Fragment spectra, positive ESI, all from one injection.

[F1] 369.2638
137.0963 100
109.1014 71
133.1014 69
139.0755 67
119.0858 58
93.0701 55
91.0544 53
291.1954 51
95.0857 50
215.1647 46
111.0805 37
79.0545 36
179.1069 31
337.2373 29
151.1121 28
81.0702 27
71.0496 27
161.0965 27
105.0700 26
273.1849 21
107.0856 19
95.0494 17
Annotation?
The ion is C21H37O5+. (p = 0.95). Retention 770 s.
Annotated peaks: 71.0496 C4H7O+ | 79.0545 C6H7+ | 81.0702 C6H9+ | 91.0544 C7H7+ | 93.0701 C7H9+ | 95.0494 C6H7O+ | 95.0857 C7H11+ | 105.0700 C8H9+ | 107.0856 C8H11+ | 109.1014 C8H13+ | 111.0805 C7H11O+ | 119.0858 C9H11+ | 133.1014 C10H13+ | 137.0963 C9H13O+ | 139.0755 C8H11O2+ | 151.1121 C10H15O+ | 161.0965 C11H13O+ | 179.1069 C11H15O2+ | 215.1647 C12H23O3+ | 273.1849 C18H25O2+ | 291.1954 C18H27O3+ | 337.2373 C20H33O4+

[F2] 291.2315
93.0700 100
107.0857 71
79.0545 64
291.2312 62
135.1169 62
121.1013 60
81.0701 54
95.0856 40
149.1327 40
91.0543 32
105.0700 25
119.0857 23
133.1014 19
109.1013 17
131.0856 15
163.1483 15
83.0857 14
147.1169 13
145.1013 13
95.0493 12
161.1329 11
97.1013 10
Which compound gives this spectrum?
The ion is C19H31O2+. (p = 1.00). Retention 771 s.
Annotated peaks: 79.0545 C6H7+ | 81.0701 C6H9+ | 83.0857 C6H11+ | 91.0543 C7H7+ | 93.0700 C7H9+ | 95.0493 C6H7O+ | 95.0856 C7H11+ | 97.1013 C7H13+ | 105.0700 C8H9+ | 107.0857 C8H11+ | 109.1013 C8H13+ | 119.0857 C9H11+ | 121.1013 C9H13+ | 131.0856 C10H11+ | 133.1014 C10H13+ | 135.1169 C10H15+ | 145.1013 C11H13+ | 147.1169 C11H15+ | 149.1327 C11H17+ | 161.1329 C12H17+ | 163.1483 C12H19+ | 291.2312 precursor

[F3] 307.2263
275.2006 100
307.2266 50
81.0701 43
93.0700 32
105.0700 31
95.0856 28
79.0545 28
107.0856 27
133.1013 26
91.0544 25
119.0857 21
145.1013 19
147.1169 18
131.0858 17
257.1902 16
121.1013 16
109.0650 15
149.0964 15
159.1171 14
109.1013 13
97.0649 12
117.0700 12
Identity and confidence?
The ion is C19H31O3+. (p = 1.00). Retention 772 s.
Annotated peaks: 79.0545 C6H7+ | 81.0701 C6H9+ | 91.0544 C7H7+ | 93.0700 C7H9+ | 95.0856 C7H11+ | 97.0649 C6H9O+ | 105.0700 C8H9+ | 107.0856 C8H11+ | 109.0650 C7H9O+ | 109.1013 C8H13+ | 117.0700 C9H9+ | 119.0857 C9H11+ | 121.1013 C9H13+ | 131.0858 C10H11+ | 133.1013 C10H13+ | 145.1013 C11H13+ | 147.1169 C11H15+ | 149.0964 C10H13O+ | 159.1171 C12H15+ | 257.1902 C18H25O+ | 275.2006 C18H27O2+ | 307.2266 precursor
Structure candidates for C19H30O3 [M+H]+, most likely first: 10% CCC=CCC1C(=O)C=CC1CCCCCCCC(=O)OC | 90% not listed

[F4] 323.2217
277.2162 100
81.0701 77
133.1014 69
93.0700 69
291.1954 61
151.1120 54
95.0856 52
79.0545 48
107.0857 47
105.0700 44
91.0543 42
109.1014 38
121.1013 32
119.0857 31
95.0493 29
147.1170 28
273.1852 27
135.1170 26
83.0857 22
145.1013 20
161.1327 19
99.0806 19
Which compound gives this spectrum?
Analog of FA 18:3;O; mass difference +27.9949, +CO. 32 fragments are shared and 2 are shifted. Likely C19H30O4, observed as [M+H]+. Treat the relationship as a lead only. Retention 773 s.
Annotated peaks: 79.0545 C6H7+ | 81.0701 C6H9+ | 83.0857 C6H11+ | 91.0543 C7H7+ | 93.0700 C7H9+ | 95.0493 C6H7O+ | 95.0856 C7H11+ | 99.0806 C6H11O+ | 105.0700 C8H9+ | 107.0857 C8H11+ | 109.1014 C8H13+ | 119.0857 C9H11+ | 121.1013 C9H13+ | 133.1014 C10H13+ | 135.1170 C10H15+ | 147.1170 C11H15+ | 151.1120 C10H15O+ | 161.1327 C12H17+ | 277.2162 C18H29O2+

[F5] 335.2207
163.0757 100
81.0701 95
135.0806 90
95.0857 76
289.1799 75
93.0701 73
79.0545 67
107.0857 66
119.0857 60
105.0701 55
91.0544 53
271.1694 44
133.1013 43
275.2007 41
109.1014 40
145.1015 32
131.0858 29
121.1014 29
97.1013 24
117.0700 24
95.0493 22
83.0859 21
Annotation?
The ion is C18H32NaO4+. (p = 0.94). Retention 773 s.
Annotated peaks: 79.0545 C6H7+ | 81.0701 C6H9+ | 83.0859 C6H11+ | 91.0544 C7H7+ | 93.0701 C7H9+ | 95.0493 C6H7O+ | 95.0857 C7H11+ | 97.1013 C7H13+ | 105.0701 C8H9+ | 107.0857 C8H11+ | 109.1014 C8H13+ | 117.0700 C9H9+ | 119.0857 C9H11+ | 121.1014 C9H13+ | 131.0858 C10H11+ | 133.1013 C10H13+ | 135.0806 C9H11O+ | 145.1015 C11H13+ | 163.0757 C10H11O2+ | 275.2007 C18H27O2+

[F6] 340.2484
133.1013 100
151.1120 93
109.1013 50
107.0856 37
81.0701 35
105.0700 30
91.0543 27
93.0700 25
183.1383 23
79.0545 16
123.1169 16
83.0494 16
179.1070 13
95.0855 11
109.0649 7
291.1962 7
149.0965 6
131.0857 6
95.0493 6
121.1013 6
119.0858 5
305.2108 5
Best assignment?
The ion is C19H34NO4+. (p = 1.00). Retention 773 s.
Annotated peaks: 79.0545 C6H7+ | 81.0701 C6H9+ | 83.0494 C5H7O+ | 91.0543 C7H7+ | 93.0700 C7H9+ | 95.0493 C6H7O+ | 95.0855 C7H11+ | 105.0700 C8H9+ | 107.0856 C8H11+ | 109.0649 C7H9O+ | 109.1013 C8H13+ | 119.0858 C9H11+ | 121.1013 C9H13+ | 123.1169 C9H15+ | 131.0857 C10H11+ | 133.1013 C10H13+ | 149.0965 C10H13O+ | 151.1120 C10H15O+ | 179.1070 C11H15O2+ | 183.1383 C11H19O2+ | 291.1962 C18H27O3+ | 305.2108 C19H29O3+

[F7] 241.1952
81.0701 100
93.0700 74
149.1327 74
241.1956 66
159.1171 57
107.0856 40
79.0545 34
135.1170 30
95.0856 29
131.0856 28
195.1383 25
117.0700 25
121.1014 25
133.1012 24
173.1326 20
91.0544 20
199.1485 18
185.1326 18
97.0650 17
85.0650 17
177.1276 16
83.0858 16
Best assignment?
The ion is C18H25+. (p = 0.99). Retention 774 s.
Annotated peaks: 79.0545 C6H7+ | 81.0701 C6H9+ | 83.0858 C6H11+ | 91.0544 C7H7+ | 93.0700 C7H9+ | 95.0856 C7H11+ | 107.0856 C8H11+ | 117.0700 C9H9+ | 121.1014 C9H13+ | 131.0856 C10H11+ | 133.1012 C10H13+ | 135.1170 C10H15+ | 149.1327 C11H17+ | 159.1171 C12H15+ | 173.1326 C13H17+ | 185.1326 C14H17+ | 199.1485 C15H19+ | 241.1956 precursor

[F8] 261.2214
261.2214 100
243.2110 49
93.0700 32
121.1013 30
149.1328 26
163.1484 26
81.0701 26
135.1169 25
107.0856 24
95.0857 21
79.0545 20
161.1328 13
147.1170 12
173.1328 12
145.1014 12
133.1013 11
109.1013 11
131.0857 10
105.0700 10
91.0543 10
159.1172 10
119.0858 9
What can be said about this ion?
The ion is C18H29O+. (p = 1.00). Retention 776 s.
Annotated peaks: 79.0545 C6H7+ | 81.0701 C6H9+ | 91.0543 C7H7+ | 93.0700 C7H9+ | 95.0857 C7H11+ | 105.0700 C8H9+ | 107.0856 C8H11+ | 109.1013 C8H13+ | 119.0858 C9H11+ | 121.1013 C9H13+ | 131.0857 C10H11+ | 133.1013 C10H13+ | 135.1169 C10H15+ | 145.1014 C11H13+ | 147.1170 C11H15+ | 149.1328 C11H17+ | 159.1172 C12H15+ | 161.1328 C12H17+ | 163.1484 C12H19+ | 173.1328 C13H17+ | 243.2110 C18H27+ | 261.2214 precursor

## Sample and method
Species named by the depositors: Solanum lycopersicum
Mass spectrometer: Q Exactive
Sample: method: Scherzo column, positive ESI, Q Exactive; extract: methanol-water (1:1)
Title: Tomato Endophyte Positive Mode
MassIVE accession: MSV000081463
